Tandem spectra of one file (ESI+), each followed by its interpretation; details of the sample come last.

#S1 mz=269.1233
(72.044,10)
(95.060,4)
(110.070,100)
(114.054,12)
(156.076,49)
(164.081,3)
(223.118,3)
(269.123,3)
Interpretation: C11H16N4O4, seen as [M+H]+. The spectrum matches N-Acetyl-L-carnosine, CC(=O)NCCC(=O)NC(Cc1cnc[nH]1)C(=O)O (MSI level 2). Compound class: Peptidomimetics. tR 109 s.
Peaks: 72.044 = C3H6NO+ loss of C8H11N3O3; 95.060 = C5H7N2+ loss of C6H10N2O4; 110.070 = C5H8N3+ histidine immonium; 114.054 = C5H8NO2+ (*C(=O)CCNC(C)=O); 156.076 = C6H10N3O2+ (*NC(Cc1cnc[nH]1)C(=O)O); 164.081 = C8H10N3O+ loss of C3H7NO3; 223.118 = C10H15N4O2+ loss of CH2O2; 269.123 = C11H17N4O4+ (precursor)

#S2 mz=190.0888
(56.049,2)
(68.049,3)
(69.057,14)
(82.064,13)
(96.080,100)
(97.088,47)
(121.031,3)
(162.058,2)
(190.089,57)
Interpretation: Ion formula C8H16NO2S+; adduct and structure open. May be an in-source fragment. (p = 0.99). tR 124 s.
Peaks: 82.064 = C5H8N+ loss of C3H8O2S; 96.080 = C6H10N+ loss of C2H6O2S; 190.089 = C8H16NO2S+ (precursor)

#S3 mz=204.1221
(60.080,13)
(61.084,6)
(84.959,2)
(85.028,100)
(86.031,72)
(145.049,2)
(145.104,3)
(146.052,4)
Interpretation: Ion formula C9H18NO4+; adduct and structure open. Class: Fatty Acyls. (p = 1.00). tR 100 s.
Candidates for C9H18NO4 [M+H]+, with the chance of each: 30% Acetylcarnitine, CC(=O)OC(CC(=O)O)C[N+](C)(C)C; 70% not listed
Peaks: 60.080 = C3H10N+ loss of C6H8O4; 85.028 = C4H5O2+ loss of C5H13NO2

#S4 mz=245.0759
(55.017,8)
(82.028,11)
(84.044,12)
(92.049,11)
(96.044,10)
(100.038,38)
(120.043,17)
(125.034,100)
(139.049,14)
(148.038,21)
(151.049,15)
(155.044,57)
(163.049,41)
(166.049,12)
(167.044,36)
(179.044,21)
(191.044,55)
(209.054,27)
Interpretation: Level 3: C9H12N2O6 | [M+H]+ | Pseudouridine or isomer | O=c1[nH]cc(C2OC(CO)C(O)C2O)c(=O)[nH]1. Compound class: Nucleosides, nucleotides, and analogues > Nucleoside and nucleotide analogues. tR 111 s.
Peaks: 55.017 = C3H3O+ loss of C6H10N2O5; 82.028 = C4H4NO+ loss of C5H9NO5; 84.044 = C4H6NO+ loss of C5H7NO5; 92.049 = C6H6N+ loss of C3H7NO6; 96.044 = C5H6NO+ loss of C4H7NO5; 120.043 = C7H6NO+ loss of C2H7NO5; 125.034 = C5H5N2O2+ loss of C4H8O4; 139.049 = C6H7N2O2+ loss of C3H6O4; 148.038 = C8H6NO2+ loss of CH7NO4; 151.049 = C7H7N2O2+ loss of C2H6O4; 155.044 = C6H7N2O3+ loss of C3H6O3; 163.049 = C8H7N2O2+ loss of CH6O4; 166.049 = C8H8NO3+ loss of CH5NO3; 167.044 = C7H7N2O3+ loss of C2H6O3; 179.044 = C8H7N2O3+ loss of CH6O3; 191.044 = C9H7N2O3+ loss of 3 H2O

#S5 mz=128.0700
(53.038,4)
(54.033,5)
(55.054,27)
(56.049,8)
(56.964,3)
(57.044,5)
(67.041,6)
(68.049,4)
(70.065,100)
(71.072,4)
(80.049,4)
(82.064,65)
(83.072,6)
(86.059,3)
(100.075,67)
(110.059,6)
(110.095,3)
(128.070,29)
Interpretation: Ion formula C6H10NO2+; adduct and structure open. (p = 0.99). tR 101 s.
Peaks: 53.038 = C4H5+ loss of C2H5NO2; 54.033 = C3H4N+ loss of C3H6O2; 55.054 = C4H7+ loss of C2H3NO2; 56.049 = C3H6N+ loss of C3H4O2; 68.049 = C4H6N+ loss of C2H4O2; 70.065 = C4H8N+ loss of C2H2O2; 80.049 = C5H6N+ loss of CH4O2; 82.064 = C5H8N+ loss of CH2O2; 100.075 = C5H10NO+ loss of CO; 110.059 = C6H8NO+ loss of H2O; 128.070 = C6H10NO2+ (precursor)

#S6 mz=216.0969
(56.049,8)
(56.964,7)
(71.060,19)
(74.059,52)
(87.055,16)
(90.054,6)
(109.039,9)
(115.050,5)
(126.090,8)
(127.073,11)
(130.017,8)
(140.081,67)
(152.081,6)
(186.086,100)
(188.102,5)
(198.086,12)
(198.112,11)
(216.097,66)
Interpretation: Ion formula C8H14N3O4+; adduct and structure open. (p = 0.98). tR 98 s.
Peaks: 56.049 = C3H6N+ loss of C5H8N2O4; 71.060 = C3H7N2+ loss of C5H7NO4; 74.059 = C3H8NO+ loss of C5H6N2O3; 87.055 = C3H7N2O+ loss of C5H7NO3; 90.054 = C3H8NO2+ loss of C5H6N2O2; 109.039 = C5H5N2O+ loss of C3H9NO3; 115.050 = C4H7N2O2+ loss of C4H7NO2; 126.090 = C7H12NO+ loss of CH2N2O3; 140.081 = C6H10N3O+ loss of C2H4O3; 152.081 = C7H10N3O+ loss of CH2O2 + H2O; 186.086 = C7H12N3O3+ loss of CH2O; 188.102 = C7H14N3O3+ loss of CO; 198.086 = C8H12N3O3+ loss of H2O; 216.097 = C8H14N3O4+ (precursor)

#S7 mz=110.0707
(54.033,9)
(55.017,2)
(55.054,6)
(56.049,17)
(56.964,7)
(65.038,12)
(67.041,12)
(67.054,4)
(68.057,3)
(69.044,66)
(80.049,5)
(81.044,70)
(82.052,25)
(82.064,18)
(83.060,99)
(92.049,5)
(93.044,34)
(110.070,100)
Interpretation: Ion formula C5H8N3+; adduct and structure open. May be an in-source fragment. (p = 1.00). tR 103 s.
Peaks: 54.033 = C3H4N+ loss of C2H4N2; 55.054 = C4H7+ loss of CHN3; 56.049 = C3H6N+ loss of C2H2N2; 69.044 = C3H5N2+ loss of C2H3N; 81.044 = C4H5N2+ loss of CH3N; 83.060 = C4H7N2+ loss of HCN; 93.044 = C5H5N2+ loss of NH3; 110.070 = C5H8N3+ (precursor)

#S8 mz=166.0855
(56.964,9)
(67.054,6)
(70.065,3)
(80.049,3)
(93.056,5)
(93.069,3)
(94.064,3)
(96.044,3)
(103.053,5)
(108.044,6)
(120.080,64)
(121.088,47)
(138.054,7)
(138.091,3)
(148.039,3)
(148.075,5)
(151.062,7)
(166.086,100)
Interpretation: Likely formula C9H11NO2 ([M+H]+, ion C9H12NO2+). Class: Pyridines and derivatives. (p = 0.98). tR 108 s.
Peaks: 67.054 = C5H7+ loss of C4H5NO2; 80.049 = C5H6N+ loss of C4H6O2; 93.069 = C7H9+ loss of C2H3NO2; 94.064 = C6H8N+ loss of C3H4O2; 96.044 = C5H6NO+ loss of C4H6O; 103.053 = C8H7+ loss of CH5NO2; 108.044 = C6H6NO+ loss of C3H6O; 120.080 = C8H10N+ loss of CH2O2; 121.088 = C8H11N+•; 138.054 = C7H8NO2+ loss of C2H4; 138.091 = C8H12NO+ loss of CO; 148.075 = C9H10NO+ loss of H2O; 151.062 = C8H9NO2+•; 166.086 = C9H12NO2+ (precursor)

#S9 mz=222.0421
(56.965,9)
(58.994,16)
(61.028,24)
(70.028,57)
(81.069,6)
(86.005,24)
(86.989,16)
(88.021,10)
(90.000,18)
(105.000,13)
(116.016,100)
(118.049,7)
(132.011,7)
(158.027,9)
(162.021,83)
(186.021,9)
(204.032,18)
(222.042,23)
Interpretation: Ion formula C7H12NO5S+; adduct and structure open. (p = 0.99). tR 100 s.
Peaks: 58.994 = C2H3S+ loss of C5H9NO5; 61.028 = C2H5O2+ loss of C5H7NO3S; 70.028 = C3H4NO+ loss of C4H8O4S; 81.069 = C6H9+ loss of CH3NO5S; 86.005 = C3H4NS+ loss of C4H8O5; 86.989 = C3H3OS+ loss of C4H9NO4; 88.021 = C3H6NS+ loss of C4H6O5; 90.000 = C2H4NOS+ loss of C5H8O4; 105.000 = C3H5O2S+ loss of C4H7NO3; 116.016 = C4H6NOS+ loss of C3H6O4; 118.049 = C4H8NO3+ loss of C3H4O2S; 162.021 = C5H8NO3S+ loss of C2H4O2; 186.021 = C7H8NO3S+ loss of 2 H2O; 204.032 = C7H10NO4S+ loss of H2O; 222.042 = C7H12NO5S+ (precursor)

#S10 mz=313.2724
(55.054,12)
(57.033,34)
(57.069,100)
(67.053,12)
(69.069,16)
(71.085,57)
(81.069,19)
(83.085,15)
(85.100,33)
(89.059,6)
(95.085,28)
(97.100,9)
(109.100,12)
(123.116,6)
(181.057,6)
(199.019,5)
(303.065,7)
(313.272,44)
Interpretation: Lipid MG 16:0 (C19H38O4, [M+H-H2O]+); chains and positions are not fixed. (p = 0.91). tR 114 s.
Peaks: 55.054 = C4H7+; 57.033 = C3H5O+; 57.069 = C4H9+; 67.053 = C5H7+; 69.069 = C5H9+; 71.085 = C5H11+; 81.069 = C6H9+; 83.085 = C6H11+; 85.100 = C6H13+; 95.085 = C7H11+; 97.100 = C7H13+; 109.100 = C8H13+; 123.116 = C9H15+ loss of C10H22O3; 313.272 = C19H37O3+ (precursor)

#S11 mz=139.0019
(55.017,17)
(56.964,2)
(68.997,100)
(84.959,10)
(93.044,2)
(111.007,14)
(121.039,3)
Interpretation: Ion formula C6H3O4+; adduct and structure open. (p = 1.00). tR 119 s.
Candidates for C6H4O5 [M+H-H2O]+, with the chance of each: 5% 2-hydroxy-6-oxopyran-4-carboxylic acid, O=C(O)c1cc(O)oc(=O)c1; 5% 4-hydroxy-6-oxopyran-3-carboxylic acid, O=C(O)c1coc(=O)cc1O; 4% 4-hydroxy-6-oxopyran-2-carboxylic acid, O=C(O)c1cc(O)cc(=O)o1; 86% not listed
Peaks: 55.017 = C3H3O+ loss of C3O3; 68.997 = C3HO2+ loss of C3H2O2; 111.007 = C5H3O3+ loss of CO

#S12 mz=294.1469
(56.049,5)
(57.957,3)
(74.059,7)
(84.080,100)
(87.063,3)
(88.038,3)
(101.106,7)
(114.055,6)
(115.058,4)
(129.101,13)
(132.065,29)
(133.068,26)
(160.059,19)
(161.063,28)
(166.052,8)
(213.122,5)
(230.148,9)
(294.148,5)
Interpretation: Likely formula C11H23N3O4S ([M+H]+, ion C11H24N3O4S+). Class: Carboxylic acids and derivatives. (p = 0.99). tR 97 s.
Candidates for C11H23N3O4S [M+H]+, with the chance of each: 49% 2-(2,6-diaminohexanoylamino)-4-methylsulfinylbutanoic acid, CS(=O)CCC(NC(=O)C(N)CCCCN)C(=O)O; 51% not listed
Peaks: 56.049 = C3H6N+; 74.059 = C3H8NO+; 84.080 = C5H10N+; 101.106 = C5H13N2+ loss of C6H11NO4S; 114.055 = C5H8NO2+ loss of C6H16N2O2S; 129.101 = C6H13N2O+ loss of C5H11NO3S; 132.065 = C5H10NO3+ loss of C6H14N2OS; 133.068 = C6H13OS+ loss of C5H11N3O3; 160.059 = C6H10NO4+ loss of C5H14N2S; 161.063 = C7H13O2S+ loss of C4H11N3O2; 166.052 = C5H12NO3S+ loss of C6H12N2O; 213.122 = C10H17N2O3+ loss of CH7NOS; 230.148 = C10H20N3O3+ loss of CH4OS; 294.148 = C11H24N3O4S+ (precursor)

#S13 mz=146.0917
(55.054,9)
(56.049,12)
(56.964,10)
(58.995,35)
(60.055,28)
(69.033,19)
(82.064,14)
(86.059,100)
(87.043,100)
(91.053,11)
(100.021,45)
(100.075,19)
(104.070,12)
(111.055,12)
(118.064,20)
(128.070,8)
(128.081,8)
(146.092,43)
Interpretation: Likely formula C5H11N3O2 ([M+H]+, ion C5H12N3O2+). (p = 0.98). tR 96 s.
Candidates for C5H11N3O2 [M+H]+, with the chance of each: 46% 4-guanidinobutanoic acid, NC(N)=NCCCC(=O)O; 7% 4-(hydrazinylmethylideneamino)butanoic acid, NN=CNCCCC(=O)O; 47% not listed
Peaks: 55.054 = C4H7+ loss of CH5N3O2; 56.049 = C3H6N+ loss of C2H6N2O2; 69.033 = C4H5O+ loss of CH7N3O; 86.059 = C4H8NO+ loss of CH4N2O; 87.043 = C4H7O2+ loss of CH5N3; 104.070 = C4H10NO2+ loss of CH2N2; 111.055 = C5H7N2O+ loss of H2O + NH3; 128.081 = C5H10N3O+ loss of H2O; 146.092 = C5H12N3O2+ (precursor)

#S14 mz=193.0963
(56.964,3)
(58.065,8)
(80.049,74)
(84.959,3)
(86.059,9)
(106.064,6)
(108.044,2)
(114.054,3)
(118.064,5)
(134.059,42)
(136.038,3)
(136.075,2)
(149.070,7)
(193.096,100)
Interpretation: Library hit: 3-Hydroxycotinine; C10H12N2O2; [M+H]+; CN1C(=O)C(O)CC1c1cccnc1. tR 126 s.
Peaks: 58.065 = C3H8N+ loss of C7H5NO2; 80.049 = C5H6N+ (*c1cccnc1); 86.059 = C4H8NO+ loss of C6H5NO; 106.064 = C7H8N+ loss of C3H5NO2; 108.044 = C6H6NO+ loss of C4H7NO; 114.054 = C5H8NO2+ (*C1CC(O)C(=O)N1C); 118.064 = C8H8N+ loss of C2H5NO2; 134.059 = C8H8NO+ loss of C2H5NO; 136.038 = C7H6NO2+ loss of C3H7N; 136.075 = C8H10NO+ loss of C2H3NO; 149.070 = C8H9N2O+ loss of C2H4O; 193.096 = C10H13N2O2+ (precursor)

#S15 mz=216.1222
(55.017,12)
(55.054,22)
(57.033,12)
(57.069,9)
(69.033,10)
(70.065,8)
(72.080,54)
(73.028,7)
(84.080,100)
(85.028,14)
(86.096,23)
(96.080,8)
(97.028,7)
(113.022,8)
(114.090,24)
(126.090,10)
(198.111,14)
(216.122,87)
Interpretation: Ion formula C10H18NO4+; adduct and structure open. (p = 0.99). tR 117 s.
Peaks: 55.017 = C3H3O+ loss of C7H15NO3; 55.054 = C4H7+ loss of C6H11NO4; 57.033 = C3H5O+ loss of C7H13NO3; 57.069 = C4H9+ loss of C6H9NO4; 69.033 = C4H5O+ loss of C6H13NO3; 70.065 = C4H8N+ loss of C6H10O4; 72.080 = C4H10N+ loss of C6H8O4; 73.028 = C3H5O2+ loss of C7H13NO2; 84.080 = C5H10N+ loss of C5H8O4; 85.028 = C4H5O2+ loss of C6H13NO2; 86.096 = C5H12N+ loss of C5H6O4; 96.080 = C6H10N+ loss of C4H8O4; 97.028 = C5H5O2+ loss of C5H13NO2; 113.022 = C5H5O3+ loss of C5H13NO; 114.090 = C6H12NO+ loss of C4H6O3; 126.090 = C7H12NO+ loss of C3H6O3; 198.111 = C10H16NO3+ loss of H2O; 216.122 = C10H18NO4+ (precursor)

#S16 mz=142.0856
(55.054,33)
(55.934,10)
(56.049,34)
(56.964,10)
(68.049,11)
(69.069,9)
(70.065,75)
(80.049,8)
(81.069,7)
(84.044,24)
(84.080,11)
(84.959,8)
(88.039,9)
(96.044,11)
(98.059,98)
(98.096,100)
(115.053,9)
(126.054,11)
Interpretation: Ion formula C7H12NO2+; adduct and structure open. May be an in-source fragment. (p = 0.94). tR 115 s.
Peaks: 55.054 = C4H7+ loss of C3H5NO2; 56.049 = C3H6N+ loss of C4H6O2; 68.049 = C4H6N+ loss of C3H6O2; 69.069 = C5H9+ loss of C2H3NO2; 70.065 = C4H8N+ loss of C3H4O2; 80.049 = C5H6N+ loss of C2H6O2; 81.069 = C6H9+ loss of CH3NO2; 84.044 = C4H6NO+ loss of C3H6O; 84.080 = C5H10N+ loss of C2H2O2; 88.039 = C3H6NO2+ loss of C4H6; 96.044 = C5H6NO+ loss of C2H6O; 98.059 = C5H8NO+ loss of C2H4O; 98.096 = C6H12N+ loss of CO2; 126.054 = C6H8NO2+ loss of CH4

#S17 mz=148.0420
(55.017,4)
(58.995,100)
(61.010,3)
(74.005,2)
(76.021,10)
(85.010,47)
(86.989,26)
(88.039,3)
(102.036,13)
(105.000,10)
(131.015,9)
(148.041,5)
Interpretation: Ion formula C5H10NO2S+; adduct and structure open. (p = 1.00). tR 120 s.
Peaks: 55.017 = C3H3O+ loss of C2H7NOS; 58.995 = C2H3S+ loss of C3H7NO2; 76.021 = C2H6NS+ loss of C3H4O2; 85.010 = C4H5S+ loss of CH5NO2; 86.989 = C3H3OS+ loss of C2H7NO; 102.036 = C4H8NS+ loss of CH2O2; 105.000 = C3H5O2S+ loss of C2H5N; 131.015 = C5H7O2S+ loss of NH3; 148.041 = C5H10NO2S+ (precursor)

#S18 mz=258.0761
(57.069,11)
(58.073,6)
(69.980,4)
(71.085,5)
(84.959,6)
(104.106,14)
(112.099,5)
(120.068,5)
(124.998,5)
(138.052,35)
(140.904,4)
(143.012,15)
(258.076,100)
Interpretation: Ion formula C9H17NNaO4S+; adduct and structure open. This ion alone may not settle the call. (p = 0.95). tR 124 s.
Peaks: 57.069 = C4H9+; 71.085 = C5H11+ loss of C4H6NNaO4S; 104.106 = C5H14NO+ loss of C4H3NaO3S; 138.052 = C5H9NNaO2+ loss of C4H8O2S; 143.012 = C4H8NaO2S+ loss of C5H9NO2; 258.076 = C9H17NNaO4S+ (precursor)

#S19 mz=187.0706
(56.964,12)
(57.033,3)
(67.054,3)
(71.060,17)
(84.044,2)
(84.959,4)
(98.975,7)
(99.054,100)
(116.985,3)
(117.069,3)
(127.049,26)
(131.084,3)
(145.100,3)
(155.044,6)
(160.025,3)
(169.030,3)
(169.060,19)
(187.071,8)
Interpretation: Likely formula C7H10N2O4 ([M+H]+, ion C7H11N2O4+). (p = 0.80). tR 113 s.
Candidates for C7H10N2O4 [M+H]+, with the chance of each: 6% aspartyl-alanyl-diketopiperazine, CC1NC(=O)C(CC(=O)O)NC1=O; 5% 2-[(2S)-1-methyl-3,6-dioxopiperazin-2-yl]acetic acid, CN1C(=O)CNC(=O)C1CC(=O)O; 89% not listed
Peaks: 71.060 = C3H7N2+ loss of C4H4O4; 99.054 = C4H7N2O+ loss of C3H4O3; 127.049 = C5H7N2O2+ loss of C2H4O2; 155.044 = C6H7N2O3+ loss of CH4O; 169.060 = C7H9N2O3+ loss of H2O; 187.071 = C7H11N2O4+ (precursor)

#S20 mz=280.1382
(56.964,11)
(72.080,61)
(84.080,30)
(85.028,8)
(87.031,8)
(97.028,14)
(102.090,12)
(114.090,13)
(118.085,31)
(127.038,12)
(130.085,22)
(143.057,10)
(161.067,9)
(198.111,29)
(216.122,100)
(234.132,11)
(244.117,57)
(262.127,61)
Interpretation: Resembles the [M+H]+ spectrum of a known compound (CC(C)(C)C(N)C(=O)OCC(=O)C(O)C(O)C(O)CO, m/z 294.1547); the precursor differs by -CH2. 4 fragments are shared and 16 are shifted. Formula C11H21NO7, [M+H]+. Reads as one CH2 fewer (demethylated form or lower homolog). The scaffold is a hypothesis. tR 116 s.
Peaks: 72.080 = C4H10N+; 84.080 = C5H10N+ loss of C6H12O7; 85.028 = C4H5O2+ loss of C7H17NO5; 97.028 = C5H5O2+ loss of C6H17NO5; 102.090 = C5H12NO+ loss of C6H10O6; 114.090 = C6H12NO+ loss of C5H10O6; 118.085 = C5H12NO2+ loss of C6H10O5; 130.085 = C6H12NO2+ loss of C5H10O5; 198.111 = C10H16NO3+ loss of CH6O4; 216.122 = C10H18NO4+ loss of CH2O2 + H2O; 234.132 = C10H20NO5+ loss of CH2O2; 244.117 = C11H18NO5+ loss of 2 H2O; 262.127 = C11H20NO6+ loss of H2O

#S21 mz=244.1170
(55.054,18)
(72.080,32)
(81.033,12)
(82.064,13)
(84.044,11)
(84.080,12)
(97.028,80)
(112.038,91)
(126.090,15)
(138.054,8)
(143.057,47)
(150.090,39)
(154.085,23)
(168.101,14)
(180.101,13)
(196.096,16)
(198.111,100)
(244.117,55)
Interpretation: Ion formula C11H18NO5+; adduct and structure open. Class: Carboxylic acids and derivatives. (p = 0.98). tR 118 s.
Peaks: 55.054 = C4H7+ loss of C7H11NO5; 72.080 = C4H10N+ loss of C7H8O5; 81.033 = C5H5O+ loss of C6H13NO4; 82.064 = C5H8N+ loss of C6H10O5; 84.044 = C4H6NO+ loss of C7H12O4; 84.080 = C5H10N+ loss of C6H8O5; 97.028 = C5H5O2+ loss of C6H13NO3; 112.038 = C5H6NO2+ loss of C6H12O3; 126.090 = C7H12NO+ loss of C4H6O4; 138.054 = C7H8NO2+ loss of C4H10O3; 150.090 = C9H12NO+ loss of C2H6O4; 154.085 = C8H12NO2+ loss of C3H6O3; 168.101 = C9H14NO2+ loss of C2H4O3; 180.101 = C10H14NO2+ loss of CH2O2 + H2O; 196.096 = C10H14NO3+ loss of CH4O2; 198.111 = C10H16NO3+ loss of CH2O2; 244.117 = C11H18NO5+ (precursor)

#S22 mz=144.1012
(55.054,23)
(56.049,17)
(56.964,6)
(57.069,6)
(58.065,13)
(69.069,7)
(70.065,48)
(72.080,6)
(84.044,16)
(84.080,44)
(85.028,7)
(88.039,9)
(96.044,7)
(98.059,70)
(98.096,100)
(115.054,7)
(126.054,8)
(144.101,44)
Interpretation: Ion formula C7H14NO2+; adduct and structure open. (p = 0.99). tR 107 s.
Peaks: 55.054 = C4H7+ loss of C3H7NO2; 56.049 = C3H6N+ loss of C4H8O2; 57.069 = C4H9+ loss of C3H5NO2; 58.065 = C3H8N+ loss of C4H6O2; 69.069 = C5H9+ loss of C2H5NO2; 70.065 = C4H8N+ loss of C3H6O2; 72.080 = C4H10N+ loss of C3H4O2; 84.044 = C4H6NO+ loss of C3H8O; 84.080 = C5H10N+ loss of C2H4O2; 85.028 = C4H5O2+ loss of C3H9N; 88.039 = C3H6NO2+ loss of C4H8; 96.044 = C5H6NO+ loss of C2H8O; 98.059 = C5H8NO+ loss of C2H6O; 98.096 = C6H12N+ loss of CH2O2; 144.101 = C7H14NO2+ (precursor)

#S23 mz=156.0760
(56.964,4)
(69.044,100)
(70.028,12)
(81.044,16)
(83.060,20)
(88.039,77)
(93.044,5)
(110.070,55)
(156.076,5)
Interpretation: 3-(1-Pyrazolyl)-alanine, C6H9N3O2, [M+H]+, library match (level 2). SMILES NC(Cn1cccn1)C(=O)O. tR 102 s.
Peaks: 69.044 = C3H5N2+ loss of C3H5NO2; 70.028 = C3H4NO+ loss of C3H6N2O; 81.044 = C4H5N2+ (*Cn1cccn1); 83.060 = C4H7N2+ (*Cn1cccn1); 88.039 = C3H6NO2+ loss of C3H4N2; 110.070 = C5H8N3+ loss of CH2O2; 156.076 = C6H10N3O2+ (precursor)

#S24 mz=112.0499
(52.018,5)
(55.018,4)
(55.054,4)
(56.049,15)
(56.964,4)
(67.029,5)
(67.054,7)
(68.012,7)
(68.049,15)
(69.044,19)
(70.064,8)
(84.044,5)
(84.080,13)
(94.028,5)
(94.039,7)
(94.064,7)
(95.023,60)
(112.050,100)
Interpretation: Ion formula C4H6N3O+; adduct and structure open. Class: Diazines. May be an in-source fragment. (p = 1.00). tR 125 s.
Peaks: 52.018 = C3H2N+ loss of CH4N2O; 55.018 = C3H3O+ loss of CH3N3; 56.049 = C3H6N+ loss of CN2O; 67.029 = C3H3N2+ loss of CH3NO; 68.012 = C3H2NO+ loss of CH4N2; 69.044 = C3H5N2+ loss of HNCO; 94.039 = C4H4N3+ loss of H2O; 95.023 = C4H3N2O+ loss of NH3; 112.050 = C4H6N3O+ (precursor)

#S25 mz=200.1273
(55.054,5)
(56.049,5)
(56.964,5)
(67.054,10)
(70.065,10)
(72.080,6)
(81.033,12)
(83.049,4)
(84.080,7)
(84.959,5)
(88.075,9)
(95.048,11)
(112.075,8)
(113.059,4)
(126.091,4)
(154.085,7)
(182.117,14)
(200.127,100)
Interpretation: Ion formula C10H18NO3+; adduct and structure open. (p = 1.00). tR 97 s.
Peaks: 55.054 = C4H7+ loss of C6H11NO3; 56.049 = C3H6N+ loss of C7H12O3; 67.054 = C5H7+ loss of C5H11NO3; 70.065 = C4H8N+ loss of C6H10O3; 72.080 = C4H10N+ loss of C6H8O3; 81.033 = C5H5O+ loss of C5H13NO2; 83.049 = C5H7O+ loss of C5H11NO2; 84.080 = C5H10N+ loss of C5H8O3; 88.075 = C4H10NO+ loss of C6H8O2; 95.048 = C6H7O+ loss of C4H11NO2; 112.075 = C6H10NO+ loss of C4H8O2; 113.059 = C6H9O2+ loss of C4H9NO; 126.091 = C7H12NO+ loss of C3H6O2; 154.085 = C8H12NO2+ loss of C2H6O; 182.117 = C10H16NO2+ loss of H2O; 200.127 = C10H18NO3+ (precursor)

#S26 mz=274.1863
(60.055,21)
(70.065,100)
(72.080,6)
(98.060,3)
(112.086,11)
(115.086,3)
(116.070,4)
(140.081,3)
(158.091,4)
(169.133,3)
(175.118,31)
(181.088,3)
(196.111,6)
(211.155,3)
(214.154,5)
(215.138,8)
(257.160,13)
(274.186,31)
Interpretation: Likely formula C11H23N5O3 ([M+H]+, ion C11H24N5O3+). Class: Carboxylic acids and derivatives. (p = 0.99). tR 100 s.
Candidates for C11H23N5O3 [M+H]+, with the chance of each: 20% Arg-Val, CC(C)C(NC(=O)C(N)CCCNC(=N)N)C(=O)O; 80% not listed
Peaks: 70.065 = C4H8N+; 72.080 = C4H10N+; 112.086 = C5H10N3+ loss of C6H14N2O3; 175.118 = C6H15N4O2+ loss of C5H9NO; 214.154 = C10H20N3O2+ loss of CH4N2O; 215.138 = C10H19N2O3+ loss of CH5N3; 274.186 = C11H24N5O3+ (precursor)

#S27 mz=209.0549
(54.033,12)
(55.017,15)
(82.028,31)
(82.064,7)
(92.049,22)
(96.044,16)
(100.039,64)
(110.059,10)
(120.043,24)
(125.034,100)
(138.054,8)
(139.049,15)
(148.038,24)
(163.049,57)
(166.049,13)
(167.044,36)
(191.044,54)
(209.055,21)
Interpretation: Ion formula C9H9N2O4+; adduct and structure open. (p = 0.97). tR 111 s.
Peaks: 54.033 = C3H4N+ loss of C6H5NO4; 55.017 = C3H3O+ loss of C6H6N2O3; 82.028 = C4H4NO+ loss of C5H5NO3; 92.049 = C6H6N+ loss of C3H3NO4; 96.044 = C5H6NO+ loss of C4H3NO3; 100.039 = C4H6NO2+ loss of C5H3NO2; 110.059 = C6H8NO+ loss of C3HNO3; 120.043 = C7H6NO+ loss of C2H3NO3; 125.034 = C5H5N2O2+ loss of C4H4O2; 138.054 = C7H8NO2+ loss of C2HNO2; 139.049 = C6H7N2O2+ loss of C3H2O2; 148.038 = C8H6NO2+ loss of CH3NO2; 163.049 = C8H7N2O2+ loss of CH2O2; 166.049 = C8H8NO3+ loss of HNCO; 167.044 = C7H7N2O3+ loss of C2H2O; 191.044 = C9H7N2O3+ loss of H2O; 209.055 = C9H9N2O4+ (precursor)

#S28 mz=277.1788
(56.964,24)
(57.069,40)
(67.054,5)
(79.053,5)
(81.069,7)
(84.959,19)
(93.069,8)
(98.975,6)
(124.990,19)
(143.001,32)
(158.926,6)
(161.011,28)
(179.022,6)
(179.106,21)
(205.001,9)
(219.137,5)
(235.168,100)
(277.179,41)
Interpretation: Ion formula C17H25O3+; adduct and structure open. (p = 0.96). tR 122 s.
Peaks: 57.069 = C4H9+; 67.054 = C5H7+; 79.053 = C6H7+ loss of C11H18O3; 81.069 = C6H9+ loss of C11H16O3; 93.069 = C7H9+ loss of C10H16O3; 179.106 = C11H15O2+ loss of C6H10O; 219.137 = C14H19O2+ loss of C3H6O; 235.168 = C15H23O2+ loss of C2H2O; 277.179 = C17H25O3+ (precursor)

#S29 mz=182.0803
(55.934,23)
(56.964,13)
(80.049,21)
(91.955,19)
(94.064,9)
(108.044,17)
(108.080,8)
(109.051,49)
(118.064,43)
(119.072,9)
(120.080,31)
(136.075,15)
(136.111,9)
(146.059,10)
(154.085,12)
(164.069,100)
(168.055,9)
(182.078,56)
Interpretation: Likely formula C9H11NO3 ([M+H]+, ion C9H12NO3+). Class: Pyridines and derivatives. (p = 0.93). tR 125 s.
Candidates for C9H11NO3 [M+H]+, with the chance of each: 33% O=C(O)CCC(O)c1cccnc1; 6% 3-hydroxy-2-methyl-3-pyridin-3-ylpropanoic acid, CC(C(=O)O)C(O)c1cccnc1 (in silico); 61% not listed
Peaks: 80.049 = C5H6N+ loss of C4H6O3; 94.064 = C6H8N+ loss of C3H4O3; 108.044 = C6H6NO+ loss of C3H6O2; 108.080 = C7H10N+ loss of C2H2O3; 109.051 = C6H7NO+•; 118.064 = C8H8N+ loss of CH2O2 + H2O; 120.080 = C8H10N+ loss of CH2O3; 136.075 = C8H10NO+ loss of CH2O2; 146.059 = C9H8NO+ loss of 2 H2O; 154.085 = C8H12NO2+ loss of CO; 164.069 = C9H10NO2+ loss of H2O; 182.078 = C9H12NO3+ (precursor)

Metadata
Organism or sample type: Homo sapiens
Mass spectrometer: Orbitrap Fusion Lumos
Preparation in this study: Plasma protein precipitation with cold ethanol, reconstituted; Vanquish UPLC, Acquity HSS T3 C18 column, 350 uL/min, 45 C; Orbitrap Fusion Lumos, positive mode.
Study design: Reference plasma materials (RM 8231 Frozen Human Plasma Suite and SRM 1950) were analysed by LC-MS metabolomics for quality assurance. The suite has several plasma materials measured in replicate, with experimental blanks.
Extract: cold ethanol protein precipitation
Material: plasma (NIST RM 8231 suite)
Method: C18 HSS T3, positive mode
Group: suite 3 material B
Title: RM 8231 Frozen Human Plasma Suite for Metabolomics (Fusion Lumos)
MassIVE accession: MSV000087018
